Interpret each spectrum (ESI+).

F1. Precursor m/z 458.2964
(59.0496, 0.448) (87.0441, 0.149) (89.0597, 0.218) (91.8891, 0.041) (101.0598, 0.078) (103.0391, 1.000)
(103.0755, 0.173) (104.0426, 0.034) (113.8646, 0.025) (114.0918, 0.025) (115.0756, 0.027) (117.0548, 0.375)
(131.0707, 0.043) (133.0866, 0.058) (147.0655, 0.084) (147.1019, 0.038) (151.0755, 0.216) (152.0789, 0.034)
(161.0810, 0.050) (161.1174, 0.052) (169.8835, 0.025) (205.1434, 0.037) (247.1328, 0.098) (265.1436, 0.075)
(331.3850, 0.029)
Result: Likely formula C20H40O10 ([M+NH4]+, ion C20H44NO10+). Class: Carboxylic acids and derivatives. It comes off at 188 s.
Annotated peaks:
- 247.1328 C15H19O3+
- 161.1174 C8H17O3+
- 161.0810 C7H13O4+
- 151.0755 C9H11O2+
- 147.0655 C6H11O4+
- 133.0866 C6H13O3+
- 131.0707 C6H11O3+
- 117.0548 C5H9O3+
- 103.0755 C5H11O2+
- 103.0391 C4H7O3+
- 101.0598 C5H9O2+
- 89.0597 C4H9O2+
- 87.0441 C4H7O2+
- 59.0496 C3H7O+
Chance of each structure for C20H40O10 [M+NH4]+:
- COC(=O)COCCOCCOCCOCCOCCOCCOCCOC(C)C: 0.16
- CC(C)(C)OC(=O)COCCOCCOCCOCCOCCOCCOCCO: 0.09
- COCCOCCOCCOCCOCCOCCOCCOCC(=O)OC(C)C (in silico): 0.07
- none of these: 0.68

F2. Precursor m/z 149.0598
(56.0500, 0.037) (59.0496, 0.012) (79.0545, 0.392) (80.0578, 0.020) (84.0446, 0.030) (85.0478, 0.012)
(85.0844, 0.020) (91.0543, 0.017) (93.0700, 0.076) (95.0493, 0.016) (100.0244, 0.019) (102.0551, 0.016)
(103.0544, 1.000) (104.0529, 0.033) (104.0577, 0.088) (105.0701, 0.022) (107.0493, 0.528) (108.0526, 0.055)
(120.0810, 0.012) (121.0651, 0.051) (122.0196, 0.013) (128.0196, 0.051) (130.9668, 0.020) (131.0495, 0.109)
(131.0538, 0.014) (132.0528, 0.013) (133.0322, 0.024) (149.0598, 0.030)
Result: Ion formula C9H9O2+; adduct and structure open. It comes off at 31 s.
Annotated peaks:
- 149.0598 precursor
- 131.0495 C9H7O+ (loss of H2O)
- 121.0651 C8H9O+ (loss of CO)
- 107.0493 C7H7O+ (loss of C2H2O)
- 103.0544 C8H7+ (loss of CH2O2)
- 93.0700 C7H9+ (loss of C2O2)
- 79.0545 C6H7+ (loss of C3H2O2)

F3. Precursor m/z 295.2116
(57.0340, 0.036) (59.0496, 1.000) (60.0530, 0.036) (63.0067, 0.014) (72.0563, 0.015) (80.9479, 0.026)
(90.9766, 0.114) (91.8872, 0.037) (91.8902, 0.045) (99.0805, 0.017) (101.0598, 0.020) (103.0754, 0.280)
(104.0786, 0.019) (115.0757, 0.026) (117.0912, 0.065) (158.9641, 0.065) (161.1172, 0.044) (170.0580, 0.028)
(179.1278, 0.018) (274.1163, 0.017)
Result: Likely formula C14H30O6 ([M+H]+, ion C14H31O6+). Class: Organooxygen compounds. It comes off at 170 s.
Annotated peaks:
- 161.1172 C8H17O3+
- 117.0912 C6H13O2+
- 103.0754 C5H11O2+
- 59.0496 C3H7O+

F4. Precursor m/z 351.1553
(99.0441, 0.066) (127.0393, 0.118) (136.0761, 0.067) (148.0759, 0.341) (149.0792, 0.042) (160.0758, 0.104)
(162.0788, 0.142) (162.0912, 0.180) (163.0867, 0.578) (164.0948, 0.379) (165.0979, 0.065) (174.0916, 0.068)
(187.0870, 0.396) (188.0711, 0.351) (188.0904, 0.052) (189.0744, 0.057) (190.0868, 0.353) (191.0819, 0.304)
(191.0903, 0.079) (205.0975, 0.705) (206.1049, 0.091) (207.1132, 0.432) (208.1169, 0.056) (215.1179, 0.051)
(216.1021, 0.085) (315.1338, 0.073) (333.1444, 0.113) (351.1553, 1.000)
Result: Best ion formula, uncertain: C17H23N2O6+. This ion alone may not settle the call. It comes off at 184 s.
Annotated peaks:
- 351.1553 precursor
- 333.1444 C17H21N2O5+ (loss of H2O)
- 315.1338 C17H19N2O4+ (loss of 2 H2O)
- 216.1021 C13H14NO2+
- 215.1179 C13H15N2O+
- 207.1132 C11H15N2O2+
- 206.1049 C11H14N2O2+•
- 205.0975 C11H13N2O2+
- 191.0819 C10H11N2O2+
- 190.0868 C11H12NO2+
- 188.0711 C11H10NO2+
- 187.0870 C11H11N2O+
- 174.0916 C11H12NO+
- 164.0948 C9H12N2O+•
- 163.0867 C9H11N2O+
- 162.0912 C10H12NO+
- 162.0788 C9H10N2O+•
- 160.0758 C10H10NO+
- 148.0759 C9H10NO+
- 136.0761 C8H10NO+
- 127.0393 C6H7O3+
- 99.0441 C5H7O2+

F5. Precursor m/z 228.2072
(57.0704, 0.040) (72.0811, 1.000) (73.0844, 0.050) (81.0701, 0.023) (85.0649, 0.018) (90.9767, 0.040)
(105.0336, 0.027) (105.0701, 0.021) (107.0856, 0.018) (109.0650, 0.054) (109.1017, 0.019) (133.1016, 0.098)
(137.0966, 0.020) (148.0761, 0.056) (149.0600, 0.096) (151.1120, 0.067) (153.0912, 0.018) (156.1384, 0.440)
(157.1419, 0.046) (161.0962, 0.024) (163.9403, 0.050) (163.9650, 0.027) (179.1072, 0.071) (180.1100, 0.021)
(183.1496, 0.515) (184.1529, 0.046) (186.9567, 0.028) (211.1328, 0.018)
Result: Ion formula C12H26N3O+; adduct and structure open. It comes off at 190 s.
Annotated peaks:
- 183.1496 C10H19N2O+ (loss of C2H7N)
- 156.1384 C9H18NO+ (loss of C3H8N2)
- 109.0650 C7H9O+
- 72.0811 C4H10N+

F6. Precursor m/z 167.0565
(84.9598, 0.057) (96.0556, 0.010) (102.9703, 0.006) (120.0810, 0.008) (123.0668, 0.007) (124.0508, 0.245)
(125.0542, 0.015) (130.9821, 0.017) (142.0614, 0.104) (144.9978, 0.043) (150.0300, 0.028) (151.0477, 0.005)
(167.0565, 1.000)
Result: Likely formula C6H6N4O2 ([M+H]+, ion C6H7N4O2+). Class: Imidazopyrimidines. It comes off at 26 s.
Annotated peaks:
- 167.0565 precursor
- 150.0300 C6H4N3O2+ (loss of NH3)
- 124.0508 C5H6N3O+ (loss of HNCO)
Chance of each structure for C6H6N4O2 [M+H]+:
- 7-methylxanthine, Cn1cnc2nc(O)nc(O)c21: 0.25
- 8-Methylxanthine, Cc1nc2[nH]c(=O)[nH]c(=O)c2[nH]1: 0.09
- 9-Methylxanthine, Cn1cnc2c(=O)[nH]c(=O)[nH]c21: 0.05
- 5-amino-3-methylimidazo[4,5-d][1,3]oxazin-7-one, Cn1cnc2c(=O)oc(N)nc21: 0.03
- none of these: 0.58

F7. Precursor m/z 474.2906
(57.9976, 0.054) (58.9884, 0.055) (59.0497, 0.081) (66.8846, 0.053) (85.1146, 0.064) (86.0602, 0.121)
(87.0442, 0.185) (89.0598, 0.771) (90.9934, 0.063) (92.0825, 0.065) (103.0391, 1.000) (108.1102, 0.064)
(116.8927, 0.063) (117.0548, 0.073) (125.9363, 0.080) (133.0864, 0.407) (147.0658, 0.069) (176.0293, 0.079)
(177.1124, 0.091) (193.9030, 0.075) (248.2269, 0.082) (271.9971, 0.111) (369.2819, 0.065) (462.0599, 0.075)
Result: Likely formula C20H40O11 ([M+NH4]+, ion C20H44NO11+). It comes off at 171 s.
Annotated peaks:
- 177.1124 C8H17O4+
- 147.0658 C6H11O4+
- 133.0864 C6H13O3+
- 117.0548 C5H9O3+
- 103.0391 C4H7O3+
- 89.0598 C4H9O2+
- 87.0442 C4H7O2+
- 59.0497 C3H7O+
Chance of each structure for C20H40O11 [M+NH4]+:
- COCCOCCOCCOCCOCCOCCOCCOCCOCC(=O)OC: 0.16
- CCOC(=O)COCCOCCOCCOCCOCCOCCOCCOCCO (in silico): 0.06
- COC(=O)CCOCCOCCOCCOCCOCCOCCOCCOCCO: 0.03
- none of these: 0.75

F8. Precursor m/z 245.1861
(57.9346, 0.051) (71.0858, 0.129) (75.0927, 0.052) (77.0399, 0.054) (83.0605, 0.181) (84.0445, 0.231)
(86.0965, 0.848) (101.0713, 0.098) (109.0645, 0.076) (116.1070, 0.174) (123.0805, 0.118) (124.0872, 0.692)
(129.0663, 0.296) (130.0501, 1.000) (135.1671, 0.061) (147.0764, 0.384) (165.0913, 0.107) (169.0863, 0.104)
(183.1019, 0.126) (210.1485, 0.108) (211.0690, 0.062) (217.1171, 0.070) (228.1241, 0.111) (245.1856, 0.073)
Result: Likely formula C12H24N2O3 ([M+H]+, ion C12H25N2O3+). Class: Carboxylic acids and derivatives. It comes off at 139 s.
Annotated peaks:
- 245.1856 precursor
- 210.1485 C12H20NO2+ (loss of H2O + NH3)
- 147.0764 C5H11N2O3+ (loss of C7H14)
- 130.0501 C5H8NO3+
- 129.0663 C5H9N2O2+
- 123.0805 C8H11O+
- 116.1070 C6H14NO+
- 109.0645 C7H9O+
- 101.0713 C4H9N2O+
- 86.0965 C5H12N+
- 84.0445 C4H6NO+
- 83.0605 C4H7N2+
- 75.0927 C3H11N2+
- 71.0858 C5H11+

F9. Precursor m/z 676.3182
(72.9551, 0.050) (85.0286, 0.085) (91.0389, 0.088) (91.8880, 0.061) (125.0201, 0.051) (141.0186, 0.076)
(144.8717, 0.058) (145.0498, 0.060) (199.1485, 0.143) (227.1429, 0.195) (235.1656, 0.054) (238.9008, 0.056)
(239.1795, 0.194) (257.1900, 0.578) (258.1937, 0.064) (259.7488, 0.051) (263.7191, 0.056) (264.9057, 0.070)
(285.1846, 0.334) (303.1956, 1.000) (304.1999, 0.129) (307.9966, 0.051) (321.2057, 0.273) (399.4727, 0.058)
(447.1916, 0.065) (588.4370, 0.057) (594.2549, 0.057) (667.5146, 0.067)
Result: Likely formula C31H46O15 ([M+NH4]+, ion C31H50NO15+). It comes off at 191 s.
Annotated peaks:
- 594.2549 C29H40NO12+ (loss of C2H10O3)
- 321.2057 C19H29O4+
- 303.1956 C19H27O3+
- 285.1846 C19H25O2+
- 257.1900 C18H25O+
- 239.1795 C18H23+
- 227.1429 C16H19O+
- 199.1485 C15H19+
- 145.0498 C6H9O4+
- 141.0186 C6H5O4+
- 91.0389 C3H7O3+
- 85.0286 C4H5O2+

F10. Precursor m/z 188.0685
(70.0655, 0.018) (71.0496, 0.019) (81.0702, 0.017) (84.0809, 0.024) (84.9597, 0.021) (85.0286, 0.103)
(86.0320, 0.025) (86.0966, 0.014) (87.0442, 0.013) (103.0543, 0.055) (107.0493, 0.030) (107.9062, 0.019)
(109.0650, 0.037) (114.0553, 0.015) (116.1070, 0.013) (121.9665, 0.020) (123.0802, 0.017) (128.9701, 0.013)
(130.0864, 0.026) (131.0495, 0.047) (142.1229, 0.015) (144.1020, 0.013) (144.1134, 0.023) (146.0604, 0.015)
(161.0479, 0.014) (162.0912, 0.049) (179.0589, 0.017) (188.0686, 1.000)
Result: Ion formula C9H11NNaO2+; adduct and structure open. This ion alone may not settle the call. It comes off at 31 s.
Annotated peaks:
- 188.0686 precursor
- 146.0604 C9H8NO+ (loss of H3NaO)
- 131.0495 C9H7O+ (loss of H4NNaO)
- 123.0802 C8H11O+ (loss of CNNaO)
- 114.0553 C5H8NO2+ (loss of C4H3Na)
- 109.0650 C7H9O+ (loss of C2H2NNaO)
- 107.0493 C7H7O+ (loss of C2H4NNaO)
- 103.0543 C8H7+ (loss of CH4NNaO2)
- 87.0442 C4H7O2+
- 85.0286 C4H5O2+
- 84.0809 C5H10N+
- 81.0702 C6H9+
- 71.0496 C4H7O+
- 70.0655 C4H8N+

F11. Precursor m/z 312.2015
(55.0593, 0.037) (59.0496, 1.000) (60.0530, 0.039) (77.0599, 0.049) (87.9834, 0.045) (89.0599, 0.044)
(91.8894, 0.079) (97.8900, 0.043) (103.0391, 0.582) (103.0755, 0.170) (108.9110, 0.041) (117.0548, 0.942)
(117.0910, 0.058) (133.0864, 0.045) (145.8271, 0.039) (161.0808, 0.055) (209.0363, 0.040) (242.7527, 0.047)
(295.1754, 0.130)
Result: Likely formula C13H26O7 ([M+NH4]+, ion C13H30NO7+). Class: Carboxylic acids and derivatives. It comes off at 160 s.
Annotated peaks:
- 295.1754 C13H27O7+ (loss of NH3)
- 161.0808 C7H13O4+
- 133.0864 C6H13O3+
- 117.0910 C6H13O2+
- 117.0548 C5H9O3+
- 103.0755 C5H11O2+
- 103.0391 C4H7O3+
- 89.0599 C4H9O2+
- 77.0599 C3H9O2+
- 59.0496 C3H7O+

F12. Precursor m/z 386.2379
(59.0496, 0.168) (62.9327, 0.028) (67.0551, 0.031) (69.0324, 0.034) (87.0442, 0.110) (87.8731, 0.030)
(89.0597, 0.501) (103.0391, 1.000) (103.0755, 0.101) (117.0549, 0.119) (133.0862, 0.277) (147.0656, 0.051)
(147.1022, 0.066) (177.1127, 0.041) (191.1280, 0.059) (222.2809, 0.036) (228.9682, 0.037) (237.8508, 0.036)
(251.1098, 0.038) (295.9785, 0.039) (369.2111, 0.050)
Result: Likely formula C16H32O9 ([M+NH4]+, ion C16H36NO9+). Class: Carboxylic acids and derivatives. It comes off at 161 s.
Annotated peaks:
- 191.1280 C9H19O4+
- 177.1127 C8H17O4+
- 147.1022 C7H15O3+
- 147.0656 C6H11O4+
- 133.0862 C6H13O3+
- 117.0549 C5H9O3+
- 103.0755 C5H11O2+
- 103.0391 C4H7O3+
- 89.0597 C4H9O2+
- 87.0442 C4H7O2+
- 59.0496 C3H7O+
Chance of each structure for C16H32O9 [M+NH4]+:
- COCCOCCOCCOCCOCCOCCOCC(=O)OC: 0.50
- COCCOCCOCCOCCOCCOCCOCCC(=O)O: 0.08
- none of these: 0.42

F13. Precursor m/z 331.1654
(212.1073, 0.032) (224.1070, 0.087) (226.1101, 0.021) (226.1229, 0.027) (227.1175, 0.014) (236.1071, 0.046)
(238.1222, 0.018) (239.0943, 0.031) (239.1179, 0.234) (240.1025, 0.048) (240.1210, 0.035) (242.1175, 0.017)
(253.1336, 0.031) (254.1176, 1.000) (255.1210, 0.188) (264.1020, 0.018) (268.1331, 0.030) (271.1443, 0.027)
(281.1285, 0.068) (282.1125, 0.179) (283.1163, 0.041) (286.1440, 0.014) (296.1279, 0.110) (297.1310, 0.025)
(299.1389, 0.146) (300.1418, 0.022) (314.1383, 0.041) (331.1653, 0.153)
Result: Likely formula C18H22N2O4 ([M+H]+, ion C18H23N2O4+). It comes off at 142 s.
Annotated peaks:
- 331.1653 precursor
- 314.1383 C18H20NO4+ (loss of NH3)
- 299.1389 C17H19N2O3+ (loss of CH4O)
- 296.1279 C18H18NO3+ (loss of H2O + NH3)
- 282.1125 C17H16NO3+ (loss of CH7NO)
- 281.1285 C17H17N2O2+ (loss of CH6O2)
- 254.1176 C16H16NO2+ (loss of C2H7NO2)
- 240.1025 C15H14NO2+ (loss of C3H9NO2)
- 239.1179 C15H15N2O+ (loss of C3H8O3)
- 236.1071 C16H14NO+ (loss of C2H9NO3)
- 224.1070 C15H14NO+

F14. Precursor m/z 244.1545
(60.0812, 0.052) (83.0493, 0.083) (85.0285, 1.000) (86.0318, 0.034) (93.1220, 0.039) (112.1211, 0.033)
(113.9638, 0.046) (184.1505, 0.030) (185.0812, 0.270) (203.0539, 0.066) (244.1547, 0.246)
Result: CAR 5:1, C12H21NO4, [M+H]+; acylcarnitine by its class-specific fragments. It comes off at 84 s.
Annotated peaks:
- 244.1547 precursor
- 185.0812 C9H13O4+ (loss of C3H9N)
- 85.0285 C4H5O2+
- 83.0493 C5H7O+
- 60.0812 C3H10N+

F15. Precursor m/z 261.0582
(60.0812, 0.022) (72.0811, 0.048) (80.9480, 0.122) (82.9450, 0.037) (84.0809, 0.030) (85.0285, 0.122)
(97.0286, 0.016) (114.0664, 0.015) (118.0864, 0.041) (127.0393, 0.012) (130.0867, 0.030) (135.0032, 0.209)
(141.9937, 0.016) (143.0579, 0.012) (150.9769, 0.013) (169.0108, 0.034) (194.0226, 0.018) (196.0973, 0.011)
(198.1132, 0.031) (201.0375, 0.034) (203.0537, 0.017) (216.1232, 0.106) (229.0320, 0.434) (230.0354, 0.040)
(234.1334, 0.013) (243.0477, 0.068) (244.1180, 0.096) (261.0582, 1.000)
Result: Likely formula C8H14O8 ([M+Na]+, ion C8H14NaO8+). It comes off at 19 s.
Annotated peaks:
- 261.0582 precursor
- 243.0477 C8H12NaO7+ (loss of H2O)
- 229.0320 C7H10NaO7+ (loss of CH4O)
- 201.0375 C6H10NaO6+ (loss of C2H4O2)
- 169.0108 C5H6NaO5+ (loss of C3H8O3)
- 85.0285 C4H5O2+

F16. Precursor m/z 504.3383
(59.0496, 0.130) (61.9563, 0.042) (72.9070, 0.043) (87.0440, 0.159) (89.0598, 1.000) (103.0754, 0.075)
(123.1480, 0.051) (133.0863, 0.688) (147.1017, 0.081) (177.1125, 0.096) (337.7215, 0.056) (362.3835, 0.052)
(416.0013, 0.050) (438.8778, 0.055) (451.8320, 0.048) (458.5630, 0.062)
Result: Likely formula C22H46O11 ([M+NH4]+, ion C22H50NO11+). Class: Organooxygen compounds. It comes off at 172 s.
Annotated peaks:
- 177.1125 C8H17O4+
- 147.1017 C7H15O3+
- 133.0863 C6H13O3+
- 103.0754 C5H11O2+
- 89.0598 C4H9O2+
- 87.0440 C4H7O2+
- 59.0496 C3H7O+
Chance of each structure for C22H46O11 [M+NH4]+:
- CC(O)COC(C)COCCOCCOCCOCCOCCOCCOCCOCCO (in silico): 0.08
- COCCOCCOCCOCCOCCOCCOCCOCCOCCOCCOC: 0.08
- COCCOCCOCCOCCOCCOCCOCCOCCOCCOCCCO: 0.03
- none of these: 0.81

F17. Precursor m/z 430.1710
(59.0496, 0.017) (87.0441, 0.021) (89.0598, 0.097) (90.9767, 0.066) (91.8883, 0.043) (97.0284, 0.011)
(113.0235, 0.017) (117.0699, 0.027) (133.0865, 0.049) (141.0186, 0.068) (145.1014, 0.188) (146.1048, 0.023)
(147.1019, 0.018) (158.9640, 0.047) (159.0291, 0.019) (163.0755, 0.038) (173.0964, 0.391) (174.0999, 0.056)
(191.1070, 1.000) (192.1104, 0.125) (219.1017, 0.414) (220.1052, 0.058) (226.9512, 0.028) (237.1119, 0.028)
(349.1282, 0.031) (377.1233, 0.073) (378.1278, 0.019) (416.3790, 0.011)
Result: Likely formula C19H24O10 ([M+NH4]+, ion C19H28NO10+). It comes off at 176 s.
Annotated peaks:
- 377.1233 C19H21O8+ (loss of 2 H2O + NH3)
- 219.1017 C13H15O3+
- 191.1070 C12H15O2+
- 173.0964 C12H13O+
- 145.1014 C11H13+
- 141.0186 C6H5O4+
- 133.0865 C6H13O3+
- 89.0598 C4H9O2+
Chance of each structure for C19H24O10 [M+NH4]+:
- CC(Cc1ccc(C(C)C(=O)OC2OC(C(=O)O)C(O)C(O)C2O)cc1)C(=O)O: 0.14
- CC(Cc1ccc(C(C)C(=O)O)cc1)C(=O)OC1OC(C(=O)O)C(O)C(O)C1O (in silico): 0.04
- none of these: 0.82

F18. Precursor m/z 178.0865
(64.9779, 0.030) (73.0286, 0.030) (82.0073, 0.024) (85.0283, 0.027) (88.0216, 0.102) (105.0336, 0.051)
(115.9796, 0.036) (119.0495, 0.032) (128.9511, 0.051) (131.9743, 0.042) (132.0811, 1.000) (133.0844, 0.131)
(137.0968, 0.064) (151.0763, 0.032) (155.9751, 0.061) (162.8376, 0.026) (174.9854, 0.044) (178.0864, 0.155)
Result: Likely formula C10H11NO2 ([M+H]+, ion C10H12NO2+). It comes off at 155 s.
Annotated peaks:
- 178.0864 precursor
- 132.0811 C9H10N+ (loss of CH2O2)
- 105.0336 C7H5O+ (loss of C3H7NO)

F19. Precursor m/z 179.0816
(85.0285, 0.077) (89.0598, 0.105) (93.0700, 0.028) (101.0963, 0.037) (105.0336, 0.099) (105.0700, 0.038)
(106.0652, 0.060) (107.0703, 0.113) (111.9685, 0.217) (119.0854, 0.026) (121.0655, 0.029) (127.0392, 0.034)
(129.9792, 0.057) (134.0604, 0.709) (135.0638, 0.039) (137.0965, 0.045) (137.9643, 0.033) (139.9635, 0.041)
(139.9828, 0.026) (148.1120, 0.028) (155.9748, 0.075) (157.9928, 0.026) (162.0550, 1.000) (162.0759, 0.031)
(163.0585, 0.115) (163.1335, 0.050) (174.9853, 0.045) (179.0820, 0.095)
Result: Ion formula C9H11N2O2+; adduct and structure open. It comes off at 159 s.
Annotated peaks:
- 179.0820 precursor
- 162.0550 C9H8NO2+ (loss of NH3)
- 134.0604 C8H8NO+ (loss of CH3NO)
- 106.0652 C7H8N+ (loss of C2H3NO2)
- 105.0336 C7H5O+ (loss of C2H6N2O)
- 85.0285 C4H5O2+ (loss of C5H6N2)

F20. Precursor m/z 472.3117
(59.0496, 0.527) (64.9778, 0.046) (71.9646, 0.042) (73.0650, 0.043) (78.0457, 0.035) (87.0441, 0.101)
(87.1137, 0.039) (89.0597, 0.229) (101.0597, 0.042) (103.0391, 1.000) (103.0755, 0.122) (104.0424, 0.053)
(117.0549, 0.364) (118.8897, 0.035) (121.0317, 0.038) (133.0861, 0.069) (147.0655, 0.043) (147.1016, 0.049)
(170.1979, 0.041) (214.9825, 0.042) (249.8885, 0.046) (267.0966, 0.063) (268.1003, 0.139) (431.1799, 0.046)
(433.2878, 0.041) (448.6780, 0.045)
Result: Likely formula C21H42O10 ([M+NH4]+, ion C21H46NO10+). Class: Carboxylic acids and derivatives. It comes off at 201 s.
Annotated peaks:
- 147.1016 C7H15O3+
- 147.0655 C6H11O4+
- 133.0861 C6H13O3+
- 117.0549 C5H9O3+
- 103.0755 C5H11O2+
- 103.0391 C4H7O3+
- 101.0597 C5H9O2+
- 89.0597 C4H9O2+
- 87.0441 C4H7O2+
- 73.0650 C4H9O+
- 59.0496 C3H7O+
Chance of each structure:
- CCCCOCCOCCOCCOCCOCCOCCOCCOCC(=O)OC as [M+NH4]+: 0.24
- COCCOCCOCCOCCOCCOCCOCCOCC(=O)OC(C)(C)C as [M+NH4]+: 0.13
- COCCOCCOCCOCCOCCOCCOCCOCCOCCOCCN as [M+H]+: 0.06
- none of these: 0.57

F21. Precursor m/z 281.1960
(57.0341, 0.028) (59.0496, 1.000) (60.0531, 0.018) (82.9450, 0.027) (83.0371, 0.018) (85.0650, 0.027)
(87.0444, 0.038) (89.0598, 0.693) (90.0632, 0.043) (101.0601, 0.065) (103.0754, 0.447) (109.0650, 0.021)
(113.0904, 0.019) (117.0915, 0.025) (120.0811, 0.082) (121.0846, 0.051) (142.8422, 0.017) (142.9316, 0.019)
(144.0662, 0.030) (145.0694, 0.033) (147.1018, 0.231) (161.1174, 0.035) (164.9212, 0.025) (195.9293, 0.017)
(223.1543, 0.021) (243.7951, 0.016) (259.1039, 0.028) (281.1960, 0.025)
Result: Likely formula C13H28O6 ([M+H]+, ion C13H29O6+). Class: Organooxygen compounds. It comes off at 155 s.
Annotated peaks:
- 281.1960 precursor
- 147.1018 C7H15O3+
- 103.0754 C5H11O2+
- 101.0601 C5H9O2+
- 89.0598 C4H9O2+
- 59.0496 C3H7O+

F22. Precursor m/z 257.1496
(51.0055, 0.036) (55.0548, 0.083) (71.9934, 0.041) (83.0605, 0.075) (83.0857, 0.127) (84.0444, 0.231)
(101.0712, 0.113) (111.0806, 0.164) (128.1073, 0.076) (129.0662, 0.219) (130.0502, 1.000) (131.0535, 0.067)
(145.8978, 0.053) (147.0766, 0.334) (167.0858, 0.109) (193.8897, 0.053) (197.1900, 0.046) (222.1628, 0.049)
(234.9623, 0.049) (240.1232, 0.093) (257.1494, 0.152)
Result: Likely formula C12H20N2O4 ([M+H]+, ion C12H21N2O4+). Class: Carboxylic acids and derivatives. It comes off at 157 s.
Annotated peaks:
- 257.1494 precursor
- 240.1232 C12H18NO4+ (loss of NH3)
- 147.0766 C5H11N2O3+
- 130.0502 C5H8NO3+
- 129.0662 C5H9N2O2+
- 128.1073 C7H14NO+
- 111.0806 C7H11O+
- 101.0712 C4H9N2O+
- 84.0444 C4H6NO+
- 83.0857 C6H11+
- 83.0605 C4H7N2+
- 55.0548 C4H7+
Chance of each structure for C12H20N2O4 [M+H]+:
- N(2)-[(2E)-3-methylhex-2-enoyl]-glutamine, CCCC(C)=CC(=O)NC(CCC(N)=O)C(=O)O: 0.17
- 5-amino-2-(hept-2-enoylamino)-5-oxopentanoic acid, CCCCC=CC(=O)NC(CCC(N)=O)C(=O)O (in silico): 0.06
- none of these: 0.77

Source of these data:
Organism or sample type: Homo sapiens
MS platform: Q Exactive
Study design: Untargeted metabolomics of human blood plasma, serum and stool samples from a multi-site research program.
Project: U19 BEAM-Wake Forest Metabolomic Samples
